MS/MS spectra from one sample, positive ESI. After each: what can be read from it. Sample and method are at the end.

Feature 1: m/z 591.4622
67.0547	656	C5H7+
69.0703	253	C5H9+
81.0701	999	C6H9+
93.0700	303	C7H9+
95.0856	890	C7H11+
97.1014	204	C7H13+
107.0857	254	C8H11+
109.1013	396	C8H13+
121.1013	297
123.1170	229	C9H15+
135.1169	290	C10H15+
151.1120	316	C10H15O+
277.2165	808	C18H29O2+
279.2321	459	C18H31O2+
ID: Composition C36H63O6+; not identified further. Confidence 0.99. RT = 627 s

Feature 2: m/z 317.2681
57.0704	670	C4H9+
67.0546	319	C5H7+
69.0703	999	C5H9+
81.0701	643	C6H9+
83.0858	997	C6H11+
85.1014	334	C6H13+
95.0857	747	C7H11+
97.1014	948	C7H13+
109.1013	525	C8H13+
111.1169	446	C8H15+
121.1014	309
245.2268	405
263.2373	359
299.2581	430	C18H35O3+ loss of H2O
ID: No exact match. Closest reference: FA 18:1 ([M+H]+ 283.2632), shifted by +34.0055 (+H2O2). 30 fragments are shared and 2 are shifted. Ion C18H37O4+, neutral C18H36O4. The scaffold is a hypothesis. RT = 640 s

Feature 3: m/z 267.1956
67.0546	151	C5H7+
71.0859	999	C5H11+ loss of C11H16O3
81.0701	250	C6H9+ loss of C10H18O3
83.0857	142	C6H11+ loss of C10H16O3
93.0702	177	C7H9+ loss of C9H18O3
95.0856	290	C7H11+ loss of C9H16O3
99.0806	622	C6H11O+ loss of C10H16O2
109.1015	180	C8H13+ loss of C8H14O3
123.0805	252	C8H11O+ loss of C8H16O2
133.1013	225	C10H13+ loss of C6H14O3
135.0804	163	C9H11O+ loss of C7H16O2
149.0963	202
151.1119	381	C10H15O+ loss of C6H12O2
249.1852	645	C16H25O2+ loss of H2O
ID: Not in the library, but it fragments like FA 18:2;O offset by -30.0470 = -C2H6. 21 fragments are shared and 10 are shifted. Formula C16H26O3, [M+H]+. The scaffold is a hypothesis. RT = 643 s

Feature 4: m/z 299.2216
57.0704	503	C4H9+
67.0546	376	C5H7+
69.0702	562	C5H9+
71.0859	574	C5H11+
81.0702	958	C6H9+
83.0857	616	C6H11+
95.0857	999	C7H11+
97.1013	741	C7H13+
107.0857	399	C8H11+ loss of C9H20O4
109.1014	549	C8H13+ loss of C9H18O4
121.1014	354
123.1169	367	C9H15+ loss of C8H16O4
245.2267	348
299.2218	392	C17H31O4+ precursor
ID: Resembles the [M+H]+ spectrum of FA 18:2;O (m/z 297.2424); the precursor differs by +O -CH2. 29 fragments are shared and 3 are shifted. So [M+H]+ of C17H30O4. Treat the relationship as a lead only. RT = 651 s

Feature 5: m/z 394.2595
71.0860	214	C5H11+
97.1013	204	C7H13+
99.0806	147	C6H11O+
125.0962	187	C8H13O+
148.0761	221	C9H10NO+
189.1120	88	C9H17O4+
206.1540	999	C13H20NO+ loss of C9H16O4
224.1652	127	C13H22NO2+ loss of C9H14O3
260.1646	828	C16H22NO2+ loss of C6H14O3
278.1755	753	C16H24NO3+ loss of C6H12O2
296.1859	100	C16H26NO4+ loss of C6H10O
358.2393	107	C22H32NO3+ loss of 2 H2O
376.2498	229	C22H34NO4+ loss of H2O
394.2587	270	C22H36NO5+ precursor
ID: Composition C22H36NO5+; not identified further. Confidence 0.99. RT = 652 s

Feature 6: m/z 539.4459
67.0547	250	C5H7+
81.0701	266	C6H9+
95.0858	201	C7H11+
109.1015	250	C8H13+
131.0858	197	C10H11+
145.1014	471	C11H13+
157.1014	170	C12H13+
159.1170	166	C12H15+
187.1484	313	C14H19+
201.1640	313	C15H21+
253.1948	173	C19H25+
503.4258	193	C36H55O+ loss of 2 H2O
521.4360	999	C36H57O2+ loss of H2O
539.4457	351	C36H59O3+ precursor
ID: Tentative composition C36H59O3+. Confidence 0.78. RT = 664 s

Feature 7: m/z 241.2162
57.0705	838	C4H9+ loss of C11H20O2
69.0703	999	C5H9+ loss of C10H20O2
71.0860	433	C5H11+ loss of C10H18O2
81.0702	676	C6H9+ loss of C9H20O2
83.0858	828	C6H11+ loss of C9H18O2
93.0701	394	C7H9+ loss of C8H20O2
95.0856	651	C7H11+ loss of C8H18O2
97.1013	574	C7H13+ loss of C8H16O2
107.0857	418	C8H11+ loss of C7H18O2
109.1013	646	C8H13+ loss of C7H16O2
121.1014	683
135.1171	793
149.1328	572
205.1954	677	C15H25+ loss of 2 H2O
ID: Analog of FA 14:1; mass difference +14.0157, +CH2. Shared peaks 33, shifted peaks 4. That gives C15H28O2 ([M+H]+). Reads as one more CH2 (methylated form or homolog). RT = 667 s

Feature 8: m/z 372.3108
57.0705	468	C4H9+
69.0703	729	C5H9+
71.0859	388	C5H11+
74.0968	266
81.0701	697	C6H9+
83.0858	958	C6H11+
95.0856	592	C7H11+
97.1014	999	C7H13+
109.1013	357	C8H13+
111.1169	623	C8H15+
123.1171	255	C9H15+
319.2991	528
354.3370	487
355.3214	325
ID: Composition C21H42NO4+; not identified further. Likely class: Fatty Acyls. Confidence 1.00. RT = 674 s

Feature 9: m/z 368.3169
57.0705	529	C4H9+
67.0547	443	C5H7+
71.0859	480	C5H11+
81.0702	683	C6H9+
83.0858	297	C6H11+
93.0701	329	C7H9+
95.0858	519	C7H11+
109.1014	364	C8H13+
121.1013	320
141.1275	291	C9H17O+
175.1485	318	C13H19+ loss of C9H23NO3
193.1588	315	C13H21O+ loss of C9H21NO2
226.1807	480	C13H24NO2+ loss of C9H18O
333.2793	999	C22H37O2+ loss of H2O + NH3
ID: Composition C22H42NO3+; not identified further. Confidence 1.00. RT = 691 s

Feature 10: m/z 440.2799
74.0968	75	C4H12N+
91.0542	28	C7H7+
91.8885	31
131.0493	32	C9H7O+
176.1434	25	C12H18N+
182.0970	23	C13H12N+
242.1184	74	C15H16NO2+ loss of C12H22O2
252.1748	78	C18H22N+ loss of C9H16O4
298.1503	27
298.1806	232	C19H24NO2+ loss of C8H14O2
312.1593	30	C19H22NO3+ loss of C8H16O
394.2744	154	C26H36NO2+ loss of CH2O2
422.2692	62	C27H36NO3+ loss of H2O
440.2802	999	C27H38NO4+ precursor
ID: Composition C27H38NO4+; not identified further. Confidence 0.98. RT = 698 s

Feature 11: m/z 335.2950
57.0705	122	C4H9+
67.0547	594	C5H7+
69.0702	213	C5H9+
81.0701	999	C6H9+
83.0857	169	C6H11+
93.0701	112	C7H9+
95.0857	862	C7H11+
97.1014	132	C7H13+
107.0857	127	C8H11+
109.1013	514	C8H13+
123.1168	277	C9H15+
137.1327	125	C10H17+ loss of C12H22O2
317.2843	114	C22H37O+ loss of H2O
335.2950	805	C22H39O2+ precursor
ID: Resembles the [M+H-H2O]+ spectrum of FA 20:2;O (m/z 307.2632); the precursor differs by +C2H4. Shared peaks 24, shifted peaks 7. Ion formula C22H39O2+. Most simply C2H4 more (chain two carbons longer, or two methyls), position undetermined. RT = 704 s

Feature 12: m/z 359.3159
57.0705	902	C4H9+
67.0546	204	C5H7+
69.0703	214	C5H9+
71.0859	842	C5H11+
81.0702	490	C6H9+
83.0858	295	C6H11+
85.1014	581	C6H13+
95.0857	763	C7H11+
97.1014	446	C7H13+
109.1014	454	C8H13+
111.1170	185	C8H15+
123.1170	211	C9H15+
267.2685	142	C18H35O+ loss of C3H8O3
341.3057	999	C21H41O3+ loss of H2O
ID: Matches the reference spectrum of MG 18:0: C21H42O4, ion [M+H]+. RT = 734 s

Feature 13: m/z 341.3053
57.0341	73	C3H5O+
57.0704	264	C4H9+
67.0545	40	C5H7+
69.0702	50	C5H9+
71.0859	214	C5H11+
81.0702	93	C6H9+
83.0858	69	C6H11+
85.1014	149	C6H13+
95.0858	162	C7H11+
97.1013	95	C7H13+
109.1013	105	C8H13+
123.1170	37	C9H15+
285.2784	50	C18H37O2+ loss of C3H4O
341.3057	999	C21H41O3+ precursor
ID: Composition C21H41O3+; not identified further. Confidence 1.00. May be an in-source fragment of scan 12. RT = 734 s

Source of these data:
Acquired on: Q Exactive
Method: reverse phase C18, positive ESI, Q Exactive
Extract: methanol-water 1:1
Material: Tomato
Project: Burger ingredients common human diet
Keywords: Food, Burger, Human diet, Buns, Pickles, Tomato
